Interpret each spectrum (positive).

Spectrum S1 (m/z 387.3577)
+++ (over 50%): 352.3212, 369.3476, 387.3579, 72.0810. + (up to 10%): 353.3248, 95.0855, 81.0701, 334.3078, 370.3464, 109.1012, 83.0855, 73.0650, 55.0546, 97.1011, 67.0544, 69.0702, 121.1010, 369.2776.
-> Main product ions: 369.3476 C22H45N2O2+, 352.3212 C22H42NO2+, 72.0810 C4H10N+. Likely formula C22H46N2O3 ([M+H]+, ion C22H47N2O3+). RT 5.2 min.
Candidates for C22H46N2O3 [M+H]+, with the chance of each: 0.11 CCCCCCCCC(O)C(O)CCCCCCCC(=O)NCCCCN (in silico); 0.89 something else

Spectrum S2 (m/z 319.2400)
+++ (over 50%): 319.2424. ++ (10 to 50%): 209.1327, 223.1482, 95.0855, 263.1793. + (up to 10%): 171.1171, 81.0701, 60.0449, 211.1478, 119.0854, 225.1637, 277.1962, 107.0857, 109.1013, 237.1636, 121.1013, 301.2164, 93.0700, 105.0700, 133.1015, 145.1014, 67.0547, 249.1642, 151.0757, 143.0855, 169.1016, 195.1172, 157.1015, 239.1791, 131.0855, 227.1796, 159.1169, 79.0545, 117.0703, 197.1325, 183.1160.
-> Fragment formulas: 223.1482 C17H19+, 209.1327 C16H17+, 95.0855 C7H11+. Composition C24H31+; not identified further. RT 5.4 min.

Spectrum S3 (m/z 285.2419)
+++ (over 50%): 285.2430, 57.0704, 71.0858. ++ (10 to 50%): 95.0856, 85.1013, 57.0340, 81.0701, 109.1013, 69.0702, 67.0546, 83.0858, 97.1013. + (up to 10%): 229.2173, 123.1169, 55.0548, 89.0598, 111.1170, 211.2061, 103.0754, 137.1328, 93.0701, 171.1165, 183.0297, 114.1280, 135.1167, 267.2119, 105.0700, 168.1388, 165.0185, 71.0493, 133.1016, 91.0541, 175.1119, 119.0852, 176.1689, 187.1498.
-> Fragments: 95.0856 C7H11+, 85.1013 C6H13+, 71.0858 C5H11+, 57.0704 C4H9+. Composition C17H33O3+; not identified further. Class: Glycerolipids. RT 5.5 min.

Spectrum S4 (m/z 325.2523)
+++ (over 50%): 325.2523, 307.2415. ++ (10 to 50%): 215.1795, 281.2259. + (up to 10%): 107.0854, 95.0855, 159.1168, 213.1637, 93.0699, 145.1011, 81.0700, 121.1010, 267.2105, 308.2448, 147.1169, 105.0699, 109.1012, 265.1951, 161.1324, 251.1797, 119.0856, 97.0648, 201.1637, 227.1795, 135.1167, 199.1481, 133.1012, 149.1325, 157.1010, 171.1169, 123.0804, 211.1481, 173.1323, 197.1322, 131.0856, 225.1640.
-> Fragments: 307.2415 C23H31+, 215.1795 C16H23+. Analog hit: Dehydroepiandrosterone | CC12CCC3C(CC=C4CC(O)CCC43C)C1CCC2=O | [M+H-H2O]+ | delta +54.0470 | +C4H6. That gives C23H33O+. The scaffold is a hypothesis. RT 5.4 min.

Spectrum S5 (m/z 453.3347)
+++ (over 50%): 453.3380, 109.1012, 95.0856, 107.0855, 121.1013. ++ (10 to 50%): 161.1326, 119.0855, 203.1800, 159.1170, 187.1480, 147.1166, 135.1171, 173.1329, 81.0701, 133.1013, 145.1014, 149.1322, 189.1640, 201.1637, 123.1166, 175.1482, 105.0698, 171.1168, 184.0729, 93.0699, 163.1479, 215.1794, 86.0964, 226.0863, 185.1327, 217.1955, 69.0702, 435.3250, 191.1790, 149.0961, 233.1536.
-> Fragments: 109.1012 C8H13+, 107.0855 C8H11+, 95.0856 C7H11+. Formula only (level 4): ion C30H45O3+; adduct uncertain. RT 5.3 min.

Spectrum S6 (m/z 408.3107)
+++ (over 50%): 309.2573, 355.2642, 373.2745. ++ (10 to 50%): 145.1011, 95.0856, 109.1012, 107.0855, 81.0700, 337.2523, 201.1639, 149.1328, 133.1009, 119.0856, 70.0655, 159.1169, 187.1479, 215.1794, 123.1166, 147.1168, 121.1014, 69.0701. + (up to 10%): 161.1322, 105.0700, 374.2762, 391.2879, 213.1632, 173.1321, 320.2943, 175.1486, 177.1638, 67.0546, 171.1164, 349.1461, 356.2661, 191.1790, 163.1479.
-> Peaks explained: 355.2642 C24H35O2+, 309.2573 C23H33+. Composition C24H42NO4+; not identified further. Class: Steroids and steroid derivatives. RT 5.5 min.

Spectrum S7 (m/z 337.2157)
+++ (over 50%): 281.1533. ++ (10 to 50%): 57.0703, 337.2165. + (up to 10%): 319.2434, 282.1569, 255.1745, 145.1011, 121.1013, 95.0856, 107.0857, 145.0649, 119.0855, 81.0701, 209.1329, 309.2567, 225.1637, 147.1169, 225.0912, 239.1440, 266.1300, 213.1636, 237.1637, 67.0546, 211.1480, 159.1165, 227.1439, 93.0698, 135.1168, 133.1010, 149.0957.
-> Peaks explained: 281.1533 C19H21O2+, 57.0703 C4H9+. Composition C23H29O2+; not identified further. RT 5.2 min.

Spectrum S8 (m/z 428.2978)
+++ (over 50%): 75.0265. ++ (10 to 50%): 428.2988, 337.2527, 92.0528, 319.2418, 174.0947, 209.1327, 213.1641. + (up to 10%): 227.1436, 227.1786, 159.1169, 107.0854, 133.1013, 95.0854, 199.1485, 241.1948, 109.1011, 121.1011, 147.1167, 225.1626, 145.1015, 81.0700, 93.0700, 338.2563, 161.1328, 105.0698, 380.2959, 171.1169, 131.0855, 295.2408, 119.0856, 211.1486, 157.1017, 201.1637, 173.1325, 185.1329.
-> Best ion formula, uncertain: C27H42NOS+. RT 5.2 min.

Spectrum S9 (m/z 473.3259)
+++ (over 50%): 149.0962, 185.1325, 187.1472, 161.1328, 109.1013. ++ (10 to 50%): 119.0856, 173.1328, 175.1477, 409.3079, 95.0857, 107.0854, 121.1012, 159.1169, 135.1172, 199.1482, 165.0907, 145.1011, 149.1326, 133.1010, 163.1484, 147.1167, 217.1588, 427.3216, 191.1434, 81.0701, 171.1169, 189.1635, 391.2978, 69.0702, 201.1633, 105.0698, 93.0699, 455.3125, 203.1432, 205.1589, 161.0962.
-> Main product ions: 187.1472 C14H19+, 185.1325 C14H17+, 149.0962 C10H13O+. Likely formula C29H44O5 ([M+H]+, ion C29H45O5+). RT 5.3 min.

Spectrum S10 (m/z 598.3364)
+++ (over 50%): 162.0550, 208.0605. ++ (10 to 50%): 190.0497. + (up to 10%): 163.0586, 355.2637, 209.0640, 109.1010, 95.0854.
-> Not annotated. RT 5.2 min.

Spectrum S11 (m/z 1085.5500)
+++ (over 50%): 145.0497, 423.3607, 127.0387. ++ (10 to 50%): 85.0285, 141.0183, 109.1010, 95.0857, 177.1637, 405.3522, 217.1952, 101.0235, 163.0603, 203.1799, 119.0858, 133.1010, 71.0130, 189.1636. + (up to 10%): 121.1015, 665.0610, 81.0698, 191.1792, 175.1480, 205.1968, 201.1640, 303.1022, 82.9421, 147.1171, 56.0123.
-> Main product ions: 423.3607 C30H47O+, 145.0497 C6H9O4+, 127.0387 C6H7O3+. Composition C54H85O22+; not identified further. RT 5.3 min.
Candidates for C54H84O22 [M+H]+, with the chance of each: 0.23 CC1=C(O)C(=O)CC(OC2CC(C)(C)CC3C4=CCC5C6(C)CCC(OC7OC(C(=O)O)C(O)C(O)C7OC7OC(CO)C(O)C(O)C7OC7OC(CO)C(O)C(O)C7O)C(C)(CO)C6CCC5(C)C4(C)CCC23C)O1; 0.03 CC1=C(O)C(=O)CC(OC23CCC(C)(C)CC2C2=CCC4C5(C)CCC(OC6OC(C(=O)O)C(O)C(O)C6OC6OC(CO)C(O)C(O)C6OC6OC(CO)C(O)C(O)C6O)C(C)(CO)C5CCC4(C)C2(C)CC3C)O1; 0.74 something else

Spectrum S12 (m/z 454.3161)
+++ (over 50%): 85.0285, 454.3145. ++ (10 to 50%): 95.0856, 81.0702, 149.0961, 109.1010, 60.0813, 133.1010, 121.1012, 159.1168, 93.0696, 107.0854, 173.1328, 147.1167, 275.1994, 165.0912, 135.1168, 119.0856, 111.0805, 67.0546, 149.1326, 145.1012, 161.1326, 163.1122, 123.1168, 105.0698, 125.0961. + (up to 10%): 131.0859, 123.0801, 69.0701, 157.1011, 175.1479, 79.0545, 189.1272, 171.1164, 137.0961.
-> Assigned ions: 149.0961 C10H13O+, 109.1010 C8H13+, 95.0856 C7H11+, 85.0285 C4H5O2+, 81.0702 C6H9+, 60.0813 C3H10N+. acylcarnitine; CAR 18:3;O2; C25H43NO6; [M+H]+. RT 5.0 min.

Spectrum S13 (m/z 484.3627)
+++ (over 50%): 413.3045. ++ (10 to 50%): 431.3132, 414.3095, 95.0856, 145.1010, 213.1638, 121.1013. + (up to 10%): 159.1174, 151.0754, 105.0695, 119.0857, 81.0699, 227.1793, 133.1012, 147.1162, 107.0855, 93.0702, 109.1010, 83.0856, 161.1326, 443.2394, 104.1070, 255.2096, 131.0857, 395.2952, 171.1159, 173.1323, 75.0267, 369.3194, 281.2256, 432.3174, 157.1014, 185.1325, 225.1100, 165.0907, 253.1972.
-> Peaks explained: 413.3045 C27H41O3+, 213.1638 C16H21+, 159.1174 C12H15+, 145.1010 C11H13+, 121.1013 C9H13+, 95.0856 C7H11+. Level 3: related to the [M+NH4]+ ion of trihydroxycholestanoic acid, CC(CCCC(C)C1CCC2C3C(O)CC4CC(O)CCC4(C)C3CC(O)C12C)C(=O)O, with +O (+15.9949 Da). That gives C27H46O6 ([M+NH4]+). Likely change: an extra oxygen (hydroxylated or oxidized form). The scaffold is a hypothesis. RT 5.0 min.

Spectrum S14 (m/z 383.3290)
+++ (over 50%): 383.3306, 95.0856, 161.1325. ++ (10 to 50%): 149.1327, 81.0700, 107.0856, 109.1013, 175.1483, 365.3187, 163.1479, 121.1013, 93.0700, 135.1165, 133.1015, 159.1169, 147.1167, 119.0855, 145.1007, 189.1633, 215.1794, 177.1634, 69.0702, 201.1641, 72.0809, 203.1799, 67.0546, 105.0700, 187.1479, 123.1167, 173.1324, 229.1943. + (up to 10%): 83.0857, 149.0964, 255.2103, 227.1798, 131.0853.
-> Assigned ions: 161.1325 C12H17+, 95.0856 C7H11+. Likely formula C27H42O ([M+H]+, ion C27H43O+). RT 5.1 min.

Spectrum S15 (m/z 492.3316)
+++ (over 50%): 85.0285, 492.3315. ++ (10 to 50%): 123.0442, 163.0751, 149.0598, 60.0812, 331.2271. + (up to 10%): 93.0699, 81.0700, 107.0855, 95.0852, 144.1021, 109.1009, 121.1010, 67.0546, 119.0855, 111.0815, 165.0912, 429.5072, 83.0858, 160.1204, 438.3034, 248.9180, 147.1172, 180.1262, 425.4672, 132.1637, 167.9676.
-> Fragments: 163.0751 C10H11O2+, 149.0598 C9H9O2+, 123.0442 C7H7O2+, 85.0285 C4H5O2+. Likely formula C28H45NO6 ([M+H]+, ion C28H46NO6+). Class: Fatty Acyls. RT 5.1 min.
Candidates for C28H45NO6 [M+H]+, with the chance of each: 0.18 C[N+](C)(C)CC(CC(=O)[O-])OC(=O)CCCCCC=CCCCCCCCc1cc(O)cc(O)c1 (in silico); 0.82 something else

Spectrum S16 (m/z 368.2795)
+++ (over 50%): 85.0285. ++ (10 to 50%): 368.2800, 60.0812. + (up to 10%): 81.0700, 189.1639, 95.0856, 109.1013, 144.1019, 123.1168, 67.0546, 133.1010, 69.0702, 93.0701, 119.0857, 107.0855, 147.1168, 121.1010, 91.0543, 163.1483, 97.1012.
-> Fragment formulas: 189.1639 C14H21+, 85.0285 C4H5O2+, 81.0700 C6H9+, 60.0812 C3H10N+. Composition C21H38NO4+; not identified further. Class: Fatty Acyls. RT 5.3 min.

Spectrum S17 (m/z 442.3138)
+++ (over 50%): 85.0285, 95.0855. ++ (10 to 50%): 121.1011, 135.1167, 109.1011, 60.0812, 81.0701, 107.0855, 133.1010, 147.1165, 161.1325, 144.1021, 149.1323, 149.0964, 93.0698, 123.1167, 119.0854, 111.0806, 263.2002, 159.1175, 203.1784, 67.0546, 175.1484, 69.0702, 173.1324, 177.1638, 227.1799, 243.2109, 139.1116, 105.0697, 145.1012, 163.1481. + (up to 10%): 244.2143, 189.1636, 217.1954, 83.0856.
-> Main product ions: 121.1011 C9H13+, 95.0855 C7H11+, 85.0285 C4H5O2+. Fragments are those of a acylcarnitine. Mass fits CAR 17:2;O2, C24H43NO6, as [M+H]+. RT 5.0 min.

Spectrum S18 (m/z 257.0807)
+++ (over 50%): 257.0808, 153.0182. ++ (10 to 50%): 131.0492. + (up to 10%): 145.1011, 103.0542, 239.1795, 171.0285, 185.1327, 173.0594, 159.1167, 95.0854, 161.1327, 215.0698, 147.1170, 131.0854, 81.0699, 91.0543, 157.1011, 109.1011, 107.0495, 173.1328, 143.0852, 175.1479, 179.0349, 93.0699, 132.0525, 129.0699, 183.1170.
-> Main product ions: 153.0182 C7H5O4+, 131.0492 C9H7O+. Likely formula C15H12O4 ([M+H]+, ion C15H13O4+). RT 5.1 min.
Candidates for C15H12O4 [M+H]+, with the chance of each: 0.49 Pinocembrin, O=C1CC(c2ccccc2)Oc2cc(O)cc(O)c21; 0.08 Pinocembrin chalcone, O=C(C=Cc1ccccc1)c1c(O)cc(O)cc1O; 0.43 something else

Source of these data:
Species: Homo sapiens
Mass spectrometer: Q Exactive
Preparation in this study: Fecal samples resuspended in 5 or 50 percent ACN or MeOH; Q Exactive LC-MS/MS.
Sample metadata: material: feces; extract: 50% acetonitrile
Project: Fecal characterization test dataset
